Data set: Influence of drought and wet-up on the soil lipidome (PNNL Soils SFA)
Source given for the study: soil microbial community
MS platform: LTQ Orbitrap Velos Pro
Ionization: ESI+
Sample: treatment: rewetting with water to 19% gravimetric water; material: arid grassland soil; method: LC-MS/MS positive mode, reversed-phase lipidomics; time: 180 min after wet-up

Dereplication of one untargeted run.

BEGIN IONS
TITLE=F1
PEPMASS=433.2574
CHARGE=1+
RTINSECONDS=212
257.190 34
259.132 27
259.205 35 C18H27O+
275.201 52 C18H27O2+
277.143 27
285.148 24
285.185 55 C19H25O2+
289.143 30
293.137 24
303.159 32
303.195 48 C19H27O3+
309.185 29
311.164 36
313.179 23
325.179 26
327.195 240 C21H27O3+
329.174 43 C20H25O4+
345.206 156 C21H29O4+
347.185 65 C20H27O5+
355.193 72
365.195 66 C20H29O6+
369.242 78 C24H33O3+
373.201 145 C22H29O5+
379.226 98 C25H31O3+
387.252 96 C24H35O4+
397.237 460 C25H33O4+
415.248 857 C25H35O5+
433.258 999 precursor
END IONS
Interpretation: Composition C25H37O6+; not identified further.

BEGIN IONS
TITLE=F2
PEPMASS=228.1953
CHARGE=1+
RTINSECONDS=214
93.069 57 C7H9+
95.085 479 C7H11+
97.064 42 C6H9O+
97.101 179 C7H13+
107.085 51 C8H11+
109.101 492 C8H13+
111.080 84 C7H11O+
111.117 50 C8H15+
119.085 123 C9H11+
121.101 51 C9H13+
123.080 48 C8H11O+
123.117 71 C9H15+
125.096 39
129.091 49 C7H13O2+
133.101 173 C10H13+
135.117 82 C10H15+
137.096 106
147.117 115 C11H15+
149.132 82 C11H17+
151.112 56 C10H15O+
151.148 152 C11H19+
165.164 41 C12H21+
175.148 999 C13H19+
193.158 610 C13H21O+
200.201 78 C12H26NO+
210.185 584 C13H24NO+
211.169 275 C13H23O2+
228.195 610 precursor
END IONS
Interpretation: Composition C13H26NO2+; not identified further. Class: Fatty Acyls.

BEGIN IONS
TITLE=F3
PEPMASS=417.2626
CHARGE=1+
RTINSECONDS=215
135.117 32
147.117 26
149.133 33
175.132 27
256.964 106
258.969 54
273.148 72 C17H21O3+
275.127 103 C16H19O4+
285.148 37
287.163 26
301.143 28
311.165 25
311.200 44 C21H27O2+
313.180 124 C20H25O3+
315.195 32
325.179 73
329.211 99 C21H29O3+
331.190 104 C20H27O4+
339.195 65 C22H27O3+
343.190 197 C21H27O4+
349.199 50 C20H29O5+
353.247 47 C24H33O2+
357.204 28
363.231 83 C25H31O2+
371.257 60 C24H35O3+
381.241 999 C25H33O3+
399.252 706 C25H35O4+
417.264 554 precursor
END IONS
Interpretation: Composition C25H37O5+; not identified further.

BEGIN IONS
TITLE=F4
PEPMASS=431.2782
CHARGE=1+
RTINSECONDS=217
273.148 30
311.200 29
327.195 24
329.210 47 C21H29O3+
339.195 36
343.190 23
353.210 41 C23H29O3+
357.205 139 C22H29O4+
367.261 23
377.246 43 C26H33O2+
385.272 23
395.258 999 C26H35O3+
413.268 566 C26H37O4+
431.279 534 precursor
END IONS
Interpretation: Composition C26H39O5+; not identified further.

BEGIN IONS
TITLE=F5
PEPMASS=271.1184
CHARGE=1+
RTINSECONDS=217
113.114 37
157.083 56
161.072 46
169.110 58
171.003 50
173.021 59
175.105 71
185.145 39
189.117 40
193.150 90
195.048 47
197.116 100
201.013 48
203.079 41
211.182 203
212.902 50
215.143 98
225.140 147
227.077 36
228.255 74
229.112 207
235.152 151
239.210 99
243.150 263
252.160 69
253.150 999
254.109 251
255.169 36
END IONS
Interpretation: Not annotated.

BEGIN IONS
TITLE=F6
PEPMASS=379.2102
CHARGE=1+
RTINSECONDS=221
235.096 30
277.143 30
287.127 40
289.143 94 C17H21O4+
291.159 44 C17H23O4+
293.137 31
305.138 82 C17H21O5+
307.153 999 C17H23O5+
323.148 107 C17H23O6+
343.190 83 C21H27O4+
361.199 223 C21H29O5+
379.209 265 precursor
END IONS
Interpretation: Composition C21H31O6+; not identified further.

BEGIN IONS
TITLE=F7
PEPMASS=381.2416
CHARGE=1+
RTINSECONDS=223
107.085 20 C8H11+
113.059 18 C6H9O2+
121.101 32 C9H13+
135.117 70 C10H15+
147.117 47 C11H15+
149.132 58 C11H17+
154.122 29
171.149 34
213.127 17 C15H17O+
233.117 32 C14H17O3+
241.195 43 C18H25+
245.116 19 C15H17O3+
247.132 20 C15H19O3+
269.190 43 C19H25O+
299.164 21 C19H23O3+
307.169 23 C21H23O2+
311.165 32
311.200 88 C21H27O2+
313.179 55 C20H25O3+
321.184 31 C22H25O2+
325.179 89 C21H25O3+
329.247 19
335.237 25 C24H31O+
339.195 111 C22H27O3+
345.221 17 C25H29O+
353.247 27 C24H33O2+
363.231 197 C25H31O2+
381.241 999 precursor
END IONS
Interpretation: Composition C25H33O3+; not identified further.

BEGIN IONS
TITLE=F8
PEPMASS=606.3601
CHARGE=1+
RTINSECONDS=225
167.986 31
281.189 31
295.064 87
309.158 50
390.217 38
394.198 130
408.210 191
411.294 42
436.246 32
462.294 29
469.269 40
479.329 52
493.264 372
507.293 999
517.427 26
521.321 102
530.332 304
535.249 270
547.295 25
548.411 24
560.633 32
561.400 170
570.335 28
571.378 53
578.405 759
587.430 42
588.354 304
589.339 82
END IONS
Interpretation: Not annotated.

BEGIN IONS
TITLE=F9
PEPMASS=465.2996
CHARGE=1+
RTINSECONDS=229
121.101 72 C9H13+
123.117 56 C9H15+
133.101 136 C10H13+
135.117 251 C10H15+
147.117 58 C11H15+
149.132 125 C11H17+
195.065 65 C10H11O4+
273.148 67 C17H21O3+
301.143 58 C18H21O4+
307.242 58 C23H31+
313.179 63 C20H25O3+
325.179 76 C21H25O3+
325.252 135 C23H33O+
327.195 59 C21H27O3+
329.175 68 C20H25O4+
335.236 89 C24H31O+
343.190 289 C21H27O4+
377.245 123 C26H33O2+
391.227 90 C26H31O3+
395.258 226 C26H35O3+
405.242 162 C27H33O3+
409.237 92 C26H33O4+
419.294 91 C29H39O2+
423.252 56 C27H35O4+
429.280 139
437.305 102 C29H41O3+
447.290 707 C30H39O3+
465.300 999 precursor
END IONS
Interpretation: Composition C30H41O4+; not identified further.

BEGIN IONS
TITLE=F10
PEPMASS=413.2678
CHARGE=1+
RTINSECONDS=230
135.117 33
149.132 49 C11H17+
173.132 25
187.148 37
241.195 23
255.138 31
259.205 46 C18H27O+
261.148 25
269.190 25
273.148 82 C17H21O3+
287.164 27
289.143 24
297.148 22
311.200 87 C21H27O2+
315.159 62 C19H23O4+
325.180 33
327.195 52 C21H27O3+
329.211 188 C21H29O3+
339.195 147 C22H27O3+
345.205 34
353.211 106 C23H29O3+
357.206 329 C22H29O4+
367.262 45 C25H35O2+
371.221 24
377.247 78 C26H33O2+
385.273 50 C25H37O3+
395.258 999 C26H35O3+
413.268 852 precursor
END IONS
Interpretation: Composition C26H37O4+; not identified further.

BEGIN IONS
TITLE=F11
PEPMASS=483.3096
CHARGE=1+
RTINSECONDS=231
93.069 124 C7H9+
99.080 113 C6H11O+
107.085 146 C8H11+
121.101 127 C9H13+
133.101 338 C10H13+
135.117 577 C10H15+
225.075 283 C11H13O5+
243.174 223 C17H23O+
275.127 138 C16H19O4+
313.179 121 C20H25O3+
327.195 119 C21H27O3+
329.174 202 C20H25O4+
339.195 160 C22H27O3+
341.174 170 C21H25O4+
343.190 118 C21H27O4+
347.184 118 C20H27O5+
369.242 116 C24H33O3+
377.245 125 C26H33O2+
379.226 151 C25H31O3+
391.226 188
395.257 365 C26H35O3+
397.237 259 C25H33O4+
409.236 196 C26H33O4+
415.247 219 C25H35O5+
429.278 143 C30H37O2+
447.289 638 C30H39O3+
465.300 999 C30H41O4+
483.312 812 precursor
END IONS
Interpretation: Composition C30H43O5+; not identified further.

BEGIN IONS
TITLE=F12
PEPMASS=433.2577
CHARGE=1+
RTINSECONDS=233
187.096 51 C9H15O4+
187.148 98 C14H19+
205.158 77 C14H21O+
235.132 87 C14H19O3+
259.132 95 C16H19O3+
259.205 119 C18H27O+
275.128 126 C16H19O4+
275.199 58 C18H27O2+
277.143 82 C16H21O4+
285.184 102 C19H25O2+
289.143 169 C17H21O4+
293.137 122 C16H21O5+
303.194 128 C19H27O3+
311.164 49
327.195 156 C21H27O3+
329.174 120 C20H25O4+
345.205 166 C21H29O4+
347.185 325 C20H27O5+
359.184 51 C21H27O5+
363.216 118 C21H31O5+
365.195 183 C20H29O6+
369.241 63 C24H33O3+
373.199 54 C22H29O5+
379.226 79 C25H31O3+
387.252 62 C24H35O4+
397.234 290
415.246 559 C25H35O5+
433.258 999 precursor
END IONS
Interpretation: Ion C25H37O6+, likely [M+H]+ of C25H36O6; structure open.
Candidates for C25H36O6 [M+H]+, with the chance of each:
Colupdox a, CC(C)=CCC12CC(C(C)(C)O)OC1=C(CC1OC1(C)C)C(O)=C(C(=O)C(C)C)C2=O (0.23)
something else (0.77)

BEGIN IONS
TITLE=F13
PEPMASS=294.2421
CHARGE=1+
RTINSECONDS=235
95.085 22
107.085 38
109.101 27
113.096 62 C7H13O+
121.101 29
125.096 28
133.101 30
135.116 30
147.116 57 C11H15+
149.096 27
149.132 23
151.111 52 C10H15O+
152.107 24
153.127 38
161.132 34
165.127 174 C11H17O+
170.117 53 C9H16NO2+
175.148 27
179.143 78 C12H19O+
182.153 51 C11H20NO+
207.138 30
231.210 34
241.194 41 C18H25+
249.221 51 C17H29O+
259.205 97 C18H27O+
276.232 33
277.215 999 C18H29O2+
294.242 374 precursor
END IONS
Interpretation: Composition C18H32NO2+; not identified further.

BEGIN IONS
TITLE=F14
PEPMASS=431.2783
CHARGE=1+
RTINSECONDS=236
135.117 27
149.132 51 C11H17+
223.096 33
239.091 77 C12H15O5+
247.132 27
255.137 27
261.148 52 C16H21O3+
273.148 72 C17H21O3+
289.143 75 C17H21O4+
295.152 41 C16H23O5+
311.199 65 C21H27O2+
315.159 39
325.179 56
327.195 106 C21H27O3+
329.210 115 C21H29O3+
339.195 96
343.190 95 C21H27O4+
345.205 147 C21H29O4+
353.210 67 C23H29O3+
357.205 209 C22H29O4+
361.200 49 C21H29O5+
367.261 38
371.222 31
377.245 62
385.272 48 C25H37O3+
395.257 999 C26H35O3+
413.267 641 C26H37O4+
431.277 291 precursor
END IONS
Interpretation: Composition C26H39O5+; not identified further.

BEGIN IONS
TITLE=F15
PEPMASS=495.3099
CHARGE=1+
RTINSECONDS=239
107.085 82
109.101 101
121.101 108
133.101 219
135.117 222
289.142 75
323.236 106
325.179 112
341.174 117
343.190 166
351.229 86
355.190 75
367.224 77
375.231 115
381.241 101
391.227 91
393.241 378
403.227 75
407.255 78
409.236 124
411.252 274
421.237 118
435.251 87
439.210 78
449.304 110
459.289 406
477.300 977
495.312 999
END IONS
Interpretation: No annotation.

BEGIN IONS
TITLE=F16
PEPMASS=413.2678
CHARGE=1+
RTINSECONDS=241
135.117 34
149.132 50 C11H17+
163.112 30
187.148 44 C14H19+
203.143 34
251.164 99 C15H23O3+
255.137 36
259.205 56 C18H27O+
269.190 34
273.148 83 C17H21O3+
297.148 28
311.200 91 C21H27O2+
315.159 72 C19H23O4+
325.179 44 C21H25O3+
327.195 78 C21H27O3+
329.211 254 C21H29O3+
339.195 136 C22H27O3+
343.191 42
344.198 46
345.205 69 C21H29O4+
353.211 108 C23H29O3+
357.205 292 C22H29O4+
367.262 45 C25H35O2+
371.222 36
377.246 81 C26H33O2+
385.273 70 C25H37O3+
395.258 898 C26H35O3+
413.268 999 precursor
END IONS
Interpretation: Composition C26H37O4+; not identified further.

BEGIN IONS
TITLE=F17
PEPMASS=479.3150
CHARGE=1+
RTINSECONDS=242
107.085 61 C8H11+
121.101 75 C9H13+
133.101 154 C10H13+
135.117 284 C10H15+
147.117 62 C11H15+
149.132 146 C11H17+
209.081 90 C11H13O4+
273.148 80 C17H21O3+
315.159 69 C19H23O4+
325.179 60 C21H25O3+
325.252 114 C23H33O+
327.195 75 C21H27O3+
335.236 84 C24H31O+
339.195 130 C22H27O3+
341.209 58 C22H29O3+
343.190 75 C21H27O4+
357.205 292 C22H29O4+
377.245 164 C26H33O2+
395.257 321 C26H35O3+
405.242 103 C27H33O3+
419.258 198 C28H35O3+
423.253 104 C27H35O4+
433.309 73 C30H41O2+
437.268 70 C28H37O4+
443.294 138 C31H39O2+
451.320 104 C30H43O3+
461.304 801 C31H41O3+
479.315 999 precursor
END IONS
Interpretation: Composition C31H43O4+; not identified further. Another ion of the same compound would help confirm this.

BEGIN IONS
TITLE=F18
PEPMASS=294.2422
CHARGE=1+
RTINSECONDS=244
99.080 30
107.085 37
109.101 61 C8H13+
121.101 38
127.112 96 C8H15O+
133.101 80 C10H13+
135.117 42 C10H15+
137.060 33
139.075 31
147.117 47 C11H15+
149.132 42 C11H17+
151.112 116 C10H15O+
153.127 44 C10H17O+
161.132 60 C12H17+
165.127 75 C11H17O+
167.143 42 C11H19O+
168.138 112 C10H18NO+
170.117 33
175.148 31
179.143 384 C12H19O+
193.158 37
231.210 67 C17H27+
241.195 59 C18H25+
249.221 83 C17H29O+
259.205 174 C18H27O+
276.232 42 C18H30NO+
277.216 999 C18H29O2+
294.242 410 precursor
END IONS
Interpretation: Composition C18H32NO2+; not identified further.

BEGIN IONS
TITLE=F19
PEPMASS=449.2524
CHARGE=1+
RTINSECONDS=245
151.112 52 C10H15O+
257.153 59 C17H21O2+
273.147 47 C17H21O3+
275.127 70 C16H19O4+
291.159 53 C17H23O4+
293.138 67 C16H21O5+
301.179 78 C19H25O3+
303.159 101 C18H23O4+
305.137 56 C17H21O5+
321.170 50 C18H25O5+
325.178 50
327.194 60 C21H27O3+
329.210 71 C21H29O3+
343.189 119 C21H27O4+
345.169 120 C20H25O5+
355.190 61 C22H27O4+
361.199 100 C21H29O5+
363.179 84 C20H27O6+
367.225 49 C24H31O3+
369.242 104 C24H33O3+
373.200 63 C22H29O5+
379.210 52 C21H31O6+
387.254 53
393.133 66
395.221 123 C25H31O4+
413.230 421 C25H33O5+
431.241 552 C25H35O6+
449.251 999 precursor
END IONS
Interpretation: Ion C25H37O7+, likely [M+H]+ of C25H36O7; structure open.

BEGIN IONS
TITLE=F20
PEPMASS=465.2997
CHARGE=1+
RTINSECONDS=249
107.085 50 C8H11+
109.101 48 C8H13+
121.101 72 C9H13+
133.101 93 C10H13+
135.117 194 C10H15+
149.132 95 C11H17+
273.147 80 C17H21O3+
301.142 59 C18H21O4+
313.179 61 C20H25O3+
325.180 65 C21H25O3+
325.252 109 C23H33O+
327.195 51 C21H27O3+
329.174 52 C20H25O4+
335.237 54 C24H31O+
339.193 52 C22H27O3+
343.190 197 C21H27O4+
359.184 54
377.246 101 C26H33O2+
391.226 65 C26H31O3+
395.257 206 C26H35O3+
405.242 105 C27H33O3+
409.237 79 C26H33O4+
419.294 74 C29H39O2+
423.252 51 C27H35O4+
429.279 124 C30H37O2+
437.304 83 C29H41O3+
447.289 636 C30H39O3+
465.300 999 precursor
END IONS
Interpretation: Composition C30H41O4+; not identified further.

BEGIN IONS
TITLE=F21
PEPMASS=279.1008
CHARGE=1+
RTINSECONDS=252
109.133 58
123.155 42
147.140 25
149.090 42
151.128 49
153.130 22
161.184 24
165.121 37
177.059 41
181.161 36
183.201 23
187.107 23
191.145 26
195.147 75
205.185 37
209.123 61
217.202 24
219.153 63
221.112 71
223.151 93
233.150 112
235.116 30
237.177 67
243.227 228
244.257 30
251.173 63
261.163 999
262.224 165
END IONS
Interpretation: No annotation.

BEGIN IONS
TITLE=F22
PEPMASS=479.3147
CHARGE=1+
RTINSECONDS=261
107.085 56 C8H11+
121.101 75 C9H13+
123.116 55 C9H15+
133.101 137 C10H13+
135.117 282 C10H15+
149.132 117 C11H17+
209.081 67 C11H13O4+
273.148 76 C17H21O3+
315.158 60 C19H23O4+
325.179 62 C21H25O3+
325.252 120 C23H33O+
327.195 67 C21H27O3+
335.236 66 C24H31O+
339.194 111 C22H27O3+
341.209 59 C22H29O3+
343.190 66 C21H27O4+
357.205 254 C22H29O4+
377.245 162 C26H33O2+
395.257 314 C26H35O3+
405.242 109 C27H33O3+
419.257 171 C28H35O3+
423.252 88 C27H35O4+
433.309 76 C30H41O2+
437.268 57 C28H37O4+
443.293 115 C31H39O2+
451.321 89 C30H43O3+
461.304 776 C31H41O3+
479.315 999 precursor
END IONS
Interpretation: Composition C31H43O4+; not identified further. Another ion of the same compound would help confirm this.
